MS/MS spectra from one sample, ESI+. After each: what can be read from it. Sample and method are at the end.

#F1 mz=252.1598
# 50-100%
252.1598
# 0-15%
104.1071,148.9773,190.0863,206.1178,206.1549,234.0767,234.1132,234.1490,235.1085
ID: The ion is C14H22NO3+. Confidence 0.95. Elutes at 1.5 min.
Fragment ions: 252.1598 = C14H22NO3+ precursor; 234.1490 = C14H20NO2+ loss of H2O; 206.1549 = C13H20NO+ loss of CH2O2; 206.1178 = C12H16NO2+ loss of C2H6O; 190.0863 = C11H12NO2+ loss of C3H10O; 104.1071 = C5H14NO+

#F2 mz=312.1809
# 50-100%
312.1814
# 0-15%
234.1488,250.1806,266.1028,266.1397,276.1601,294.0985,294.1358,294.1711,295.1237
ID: Best ion formula, uncertain: C16H26NO5+. Confidence 0.86. Elutes at 3.3 min.
Fragment ions: 312.1814 = C16H26NO5+ precursor; 294.1711 = C16H24NO4+ loss of H2O; 276.1601 = C16H22NO3+ loss of 2 H2O; 266.1397 = C14H20NO4+ loss of C2H6O; 250.1806 = C15H24NO2+ loss of CH2O3; 234.1488 = C14H20NO2+ loss of C2H6O3

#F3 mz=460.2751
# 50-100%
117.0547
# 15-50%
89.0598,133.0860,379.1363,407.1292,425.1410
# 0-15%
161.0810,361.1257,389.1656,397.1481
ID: Ion C19H42NO11+, likely [M+NH4]+ of C19H38O11; structure open. Confidence 0.97. Elutes at 4.6 min.
Fragment ions: 161.0810 = C7H13O4+; 133.0860 = C6H13O3+; 117.0547 = C5H9O3+; 89.0598 = C4H9O2+
Chance of each structure for C19H38O11 [M+NH4]+: COC(=O)COCCOCCOCCOCCOCCOCCOCCOCCO (0.23); O=C(O)CCOCCOCCOCCOCCOCCOCCOCCOCCO (0.07); other (0.70)

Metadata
Mass spectrometer: Q Exactive
Study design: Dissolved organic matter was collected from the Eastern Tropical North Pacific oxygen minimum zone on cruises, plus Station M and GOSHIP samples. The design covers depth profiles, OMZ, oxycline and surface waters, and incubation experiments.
Run type: pooled QC
Method: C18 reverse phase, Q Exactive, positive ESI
Data set: Lab ETNP 2017 and 2018
Repository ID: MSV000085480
